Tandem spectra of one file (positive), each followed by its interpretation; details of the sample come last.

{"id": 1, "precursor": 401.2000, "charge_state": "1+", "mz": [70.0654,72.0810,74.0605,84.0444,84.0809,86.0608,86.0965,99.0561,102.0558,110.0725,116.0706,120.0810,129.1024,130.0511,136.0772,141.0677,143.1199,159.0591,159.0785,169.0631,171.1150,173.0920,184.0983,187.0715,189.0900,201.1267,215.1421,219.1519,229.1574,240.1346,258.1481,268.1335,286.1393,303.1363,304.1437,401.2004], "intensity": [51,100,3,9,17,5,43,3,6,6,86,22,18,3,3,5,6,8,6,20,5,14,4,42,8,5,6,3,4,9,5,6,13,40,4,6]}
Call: C17H29N4O7+; most likely C17H28N4O7 as [M+H]+. No structure assigned. It comes off at 1.4 min.
Chance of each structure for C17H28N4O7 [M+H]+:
- CC(C)C(NC(=O)CNC(=O)C(N)CCC(=O)O)C(=O)N1CCCC1C(=O)O (in silico), p=16%
- other, p=84%

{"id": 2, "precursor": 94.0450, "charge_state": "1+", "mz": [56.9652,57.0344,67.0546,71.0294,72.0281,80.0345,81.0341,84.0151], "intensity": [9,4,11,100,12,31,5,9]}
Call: Not annotated. It comes off at 1.4 min.

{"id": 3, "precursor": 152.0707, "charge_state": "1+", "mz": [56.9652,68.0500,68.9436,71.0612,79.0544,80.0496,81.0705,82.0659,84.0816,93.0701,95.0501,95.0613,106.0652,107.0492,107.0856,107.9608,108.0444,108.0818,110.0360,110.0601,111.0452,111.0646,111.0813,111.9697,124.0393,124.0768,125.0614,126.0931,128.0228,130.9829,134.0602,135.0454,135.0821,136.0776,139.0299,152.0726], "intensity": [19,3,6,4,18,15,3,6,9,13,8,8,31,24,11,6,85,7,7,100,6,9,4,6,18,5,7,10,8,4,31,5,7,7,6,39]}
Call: Main product ions: 134.0602 C8H8NO+, 110.0601 C6H8NO+, 108.0444 C6H6NO+. Composition C8H10NO2+; not identified further. Possibly formed in the source. It comes off at 1.5 min.

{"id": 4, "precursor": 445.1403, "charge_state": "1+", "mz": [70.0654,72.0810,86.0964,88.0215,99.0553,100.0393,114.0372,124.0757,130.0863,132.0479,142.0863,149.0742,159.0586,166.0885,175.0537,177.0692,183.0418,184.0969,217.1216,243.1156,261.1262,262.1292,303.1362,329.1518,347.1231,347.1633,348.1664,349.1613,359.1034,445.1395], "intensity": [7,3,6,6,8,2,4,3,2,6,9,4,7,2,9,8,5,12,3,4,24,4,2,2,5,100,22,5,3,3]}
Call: C15H30N2O9PS+; most likely C15H29N2O9PS as [M+H]+. No structure assigned. Likely class: Carboxylic acids and derivatives. It comes off at 1.6 min.
Chance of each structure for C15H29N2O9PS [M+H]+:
- CC(O)CC(=O)SCCNC(=O)CCNC(=O)C(O)C(C)(C)COP(=O)(O)O (in silico), p=17%
- other, p=83%

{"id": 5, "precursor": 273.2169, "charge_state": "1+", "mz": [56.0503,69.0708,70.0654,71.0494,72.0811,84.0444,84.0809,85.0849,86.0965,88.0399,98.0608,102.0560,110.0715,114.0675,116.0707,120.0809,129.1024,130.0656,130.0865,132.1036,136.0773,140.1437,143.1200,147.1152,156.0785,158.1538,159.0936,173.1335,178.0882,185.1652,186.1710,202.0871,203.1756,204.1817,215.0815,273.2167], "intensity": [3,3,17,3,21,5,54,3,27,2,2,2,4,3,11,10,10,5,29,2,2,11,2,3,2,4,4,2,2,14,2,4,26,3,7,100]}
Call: C14H29N2O3+; most likely C14H28N2O3 as [M+H]+. No structure assigned. Likely class: Carboxylic acids and derivatives. It comes off at 1.7 min.

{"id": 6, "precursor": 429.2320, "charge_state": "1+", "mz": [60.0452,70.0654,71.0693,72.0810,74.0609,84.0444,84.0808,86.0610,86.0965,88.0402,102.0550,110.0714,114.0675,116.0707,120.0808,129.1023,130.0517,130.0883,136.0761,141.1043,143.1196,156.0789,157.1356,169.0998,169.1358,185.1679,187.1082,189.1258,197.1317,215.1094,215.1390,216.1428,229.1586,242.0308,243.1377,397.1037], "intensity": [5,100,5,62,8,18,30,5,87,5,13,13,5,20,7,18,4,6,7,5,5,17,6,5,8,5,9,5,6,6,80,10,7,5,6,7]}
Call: Fragments: 86.0965 C5H12N+, 70.0654 C4H8N+. C19H33N4O7+; most likely C19H32N4O7 as [M+H]+. No structure assigned. It comes off at 1.8 min.

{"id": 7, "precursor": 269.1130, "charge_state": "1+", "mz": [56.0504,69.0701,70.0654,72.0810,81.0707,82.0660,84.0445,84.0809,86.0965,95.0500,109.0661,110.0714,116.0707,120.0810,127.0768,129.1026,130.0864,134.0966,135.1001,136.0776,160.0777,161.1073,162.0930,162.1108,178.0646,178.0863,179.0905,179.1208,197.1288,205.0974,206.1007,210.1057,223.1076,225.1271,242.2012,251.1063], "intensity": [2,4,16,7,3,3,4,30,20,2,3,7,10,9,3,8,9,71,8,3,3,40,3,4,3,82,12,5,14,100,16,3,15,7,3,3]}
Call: Main product ions: 205.0974 C11H13N2O2+, 178.0863 C10H12NO2+, 134.0966 C9H12N+. C12H17N2O5+; most likely C12H16N2O5 as [M+H]+. No structure assigned. Likely class: Carboxylic acids and derivatives. It comes off at 1.8 min.
Chance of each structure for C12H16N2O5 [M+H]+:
- NC(CCCCn1c(C=O)ccc1C(=O)O)C(=O)O (in silico), p=18%
- other, p=82%

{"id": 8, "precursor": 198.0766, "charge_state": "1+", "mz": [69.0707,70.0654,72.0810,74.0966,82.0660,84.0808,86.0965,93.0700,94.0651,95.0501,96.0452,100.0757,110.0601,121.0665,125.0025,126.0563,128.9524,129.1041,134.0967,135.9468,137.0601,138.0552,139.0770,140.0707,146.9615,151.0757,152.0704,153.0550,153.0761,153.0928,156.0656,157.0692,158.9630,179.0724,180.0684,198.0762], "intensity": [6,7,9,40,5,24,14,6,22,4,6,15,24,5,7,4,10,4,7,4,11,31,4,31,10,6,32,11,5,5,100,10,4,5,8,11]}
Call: C9H12NO4+; most likely C9H11NO4 as [M+H]+. No structure assigned. It comes off at 1.8 min.

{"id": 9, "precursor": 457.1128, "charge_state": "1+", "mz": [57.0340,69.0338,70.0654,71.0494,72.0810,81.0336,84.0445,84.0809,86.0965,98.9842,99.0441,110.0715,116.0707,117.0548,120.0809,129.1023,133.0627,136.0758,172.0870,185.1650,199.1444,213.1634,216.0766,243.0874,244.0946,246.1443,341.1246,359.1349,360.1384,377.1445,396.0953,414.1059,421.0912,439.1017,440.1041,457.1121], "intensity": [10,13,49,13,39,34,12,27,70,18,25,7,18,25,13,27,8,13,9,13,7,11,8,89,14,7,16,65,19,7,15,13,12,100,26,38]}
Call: C17H21N4O9P, [M+H]+: flavin mononucleotide or an isomer (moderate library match). Cc1cc2nc3c(=O)[nH]c(=O)nc-3n(CC(O)C(O)C(O)COP(=O)(O)O)c2cc1C. (Nucleosides, nucleotides, and analogues / Flavin nucleotides). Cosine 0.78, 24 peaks. It comes off at 1.9 min.

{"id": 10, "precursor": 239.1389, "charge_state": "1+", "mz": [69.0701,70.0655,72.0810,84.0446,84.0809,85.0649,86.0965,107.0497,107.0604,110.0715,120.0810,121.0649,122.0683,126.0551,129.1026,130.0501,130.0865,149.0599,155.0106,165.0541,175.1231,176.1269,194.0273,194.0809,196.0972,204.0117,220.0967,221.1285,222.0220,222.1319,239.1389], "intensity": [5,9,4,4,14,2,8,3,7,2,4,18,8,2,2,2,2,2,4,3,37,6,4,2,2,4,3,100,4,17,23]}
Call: C12H19N2O3+; most likely C12H18N2O3 as [M+H]+. No structure assigned. Likely class: Carboxylic acids and derivatives. It comes off at 1.9 min.

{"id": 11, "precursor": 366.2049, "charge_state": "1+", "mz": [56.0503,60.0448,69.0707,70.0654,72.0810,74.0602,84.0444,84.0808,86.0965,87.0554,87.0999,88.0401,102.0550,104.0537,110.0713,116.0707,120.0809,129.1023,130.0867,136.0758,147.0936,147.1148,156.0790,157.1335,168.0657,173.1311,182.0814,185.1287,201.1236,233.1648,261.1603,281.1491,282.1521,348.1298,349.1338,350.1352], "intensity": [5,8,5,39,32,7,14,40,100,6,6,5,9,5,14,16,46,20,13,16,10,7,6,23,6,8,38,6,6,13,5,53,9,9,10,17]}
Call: Main product ions: 281.1491 C14H21N2O4+, 120.0809 C8H10N+, 86.0965 C5H12N+. C18H28N3O5+; most likely C18H27N3O5 as [M+H]+. No structure assigned. Likely class: Polypeptides. It comes off at 1.9 min.

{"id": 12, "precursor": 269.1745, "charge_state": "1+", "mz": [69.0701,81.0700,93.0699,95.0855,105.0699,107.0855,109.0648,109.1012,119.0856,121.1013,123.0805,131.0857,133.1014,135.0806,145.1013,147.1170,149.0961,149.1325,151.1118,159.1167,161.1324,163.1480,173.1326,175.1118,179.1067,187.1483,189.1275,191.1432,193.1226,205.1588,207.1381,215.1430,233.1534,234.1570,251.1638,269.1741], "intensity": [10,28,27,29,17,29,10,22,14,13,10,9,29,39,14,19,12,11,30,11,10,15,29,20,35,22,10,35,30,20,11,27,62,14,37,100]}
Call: Main product ions: 251.1638 C15H23O3+, 233.1534 C15H21O2+, 191.1432 C13H19O+, 179.1067 C11H15O2+, 151.1118 C10H15O+, 135.0806 C9H11O+. Composition C15H25O4+; not identified further. It comes off at 2.0 min.

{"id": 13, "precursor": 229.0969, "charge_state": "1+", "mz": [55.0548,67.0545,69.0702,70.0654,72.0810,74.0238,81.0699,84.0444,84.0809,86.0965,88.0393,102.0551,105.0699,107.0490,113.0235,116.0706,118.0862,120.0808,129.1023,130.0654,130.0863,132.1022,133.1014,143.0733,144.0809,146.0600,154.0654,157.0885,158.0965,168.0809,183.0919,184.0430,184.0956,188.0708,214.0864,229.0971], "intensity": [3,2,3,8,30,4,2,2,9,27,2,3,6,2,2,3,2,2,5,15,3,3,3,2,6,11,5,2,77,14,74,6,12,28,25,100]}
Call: Composition C13H13N2O2+; not identified further. It comes off at 2.0 min.

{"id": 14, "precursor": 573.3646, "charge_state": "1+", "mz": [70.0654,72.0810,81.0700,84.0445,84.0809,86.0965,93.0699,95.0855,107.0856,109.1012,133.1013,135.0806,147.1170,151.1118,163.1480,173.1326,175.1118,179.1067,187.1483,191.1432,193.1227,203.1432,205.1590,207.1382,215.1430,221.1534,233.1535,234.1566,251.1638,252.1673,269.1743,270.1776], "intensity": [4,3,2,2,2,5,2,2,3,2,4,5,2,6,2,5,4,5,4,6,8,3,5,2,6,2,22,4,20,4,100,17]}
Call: Composition C30H53O10+; not identified further. It comes off at 2.0 min.

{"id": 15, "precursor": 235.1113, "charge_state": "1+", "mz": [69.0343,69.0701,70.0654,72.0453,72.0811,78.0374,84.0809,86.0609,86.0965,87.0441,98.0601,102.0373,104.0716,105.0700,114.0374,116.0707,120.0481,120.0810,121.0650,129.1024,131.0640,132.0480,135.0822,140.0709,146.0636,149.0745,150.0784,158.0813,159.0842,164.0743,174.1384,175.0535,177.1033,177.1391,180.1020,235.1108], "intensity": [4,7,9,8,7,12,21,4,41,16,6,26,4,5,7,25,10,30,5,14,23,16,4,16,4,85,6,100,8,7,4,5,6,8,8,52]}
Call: Ion formula probably C9H19N2O3S+. It comes off at 2.1 min.

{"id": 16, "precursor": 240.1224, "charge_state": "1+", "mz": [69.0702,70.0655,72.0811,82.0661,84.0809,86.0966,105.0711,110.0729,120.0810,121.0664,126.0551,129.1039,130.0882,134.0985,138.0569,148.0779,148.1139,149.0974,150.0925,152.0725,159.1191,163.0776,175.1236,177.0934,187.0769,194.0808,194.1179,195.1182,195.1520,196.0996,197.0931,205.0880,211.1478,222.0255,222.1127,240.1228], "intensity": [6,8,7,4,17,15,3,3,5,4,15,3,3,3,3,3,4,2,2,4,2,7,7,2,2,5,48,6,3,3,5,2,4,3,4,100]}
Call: C12H18NO4+; most likely C12H17NO4 as [M+H]+. No structure assigned. Likely class: Carboxylic acids and derivatives. It comes off at 2.1 min.

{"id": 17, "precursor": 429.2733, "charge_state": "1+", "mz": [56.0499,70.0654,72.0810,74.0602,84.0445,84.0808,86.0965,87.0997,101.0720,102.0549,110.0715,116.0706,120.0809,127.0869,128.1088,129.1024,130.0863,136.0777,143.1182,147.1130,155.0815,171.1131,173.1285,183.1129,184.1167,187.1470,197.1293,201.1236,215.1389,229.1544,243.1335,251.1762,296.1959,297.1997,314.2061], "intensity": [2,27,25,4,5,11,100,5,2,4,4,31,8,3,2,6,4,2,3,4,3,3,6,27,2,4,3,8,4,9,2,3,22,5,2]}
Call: Main product ions: 116.0706 C5H10NO2+, 86.0965 C5H12N+, 70.0654 C4H8N+. C20H37N4O6+; most likely C20H36N4O6 as [M+H]+. No structure assigned. It comes off at 2.2 min.

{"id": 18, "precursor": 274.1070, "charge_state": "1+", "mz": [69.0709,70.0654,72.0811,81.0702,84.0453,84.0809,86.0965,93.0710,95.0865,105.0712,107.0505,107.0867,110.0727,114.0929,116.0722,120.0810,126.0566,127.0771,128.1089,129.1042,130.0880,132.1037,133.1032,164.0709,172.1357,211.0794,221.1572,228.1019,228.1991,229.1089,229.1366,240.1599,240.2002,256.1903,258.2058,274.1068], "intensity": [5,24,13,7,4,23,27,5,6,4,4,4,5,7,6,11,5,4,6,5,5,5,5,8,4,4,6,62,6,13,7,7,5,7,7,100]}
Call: C15H16NO4+; most likely C15H15NO4 as [M+H]+. No structure assigned. It comes off at 2.3 min.

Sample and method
Species: Mus musculus
Instrument: Q-Exactive
Preparation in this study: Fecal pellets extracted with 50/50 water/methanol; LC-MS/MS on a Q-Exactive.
Dose: 6 weeks
Cage: 8
Time: collection 1
Treatment: room air control
Medium: high-fat diet
Latitude and longitude as deposited: 32.84 N, 117.26 W
Extract: 50/50 water/methanol
Material: feces
Setting: On counter
Genotype: LDLR knockout
Title: Mouse Fecal Metabolites
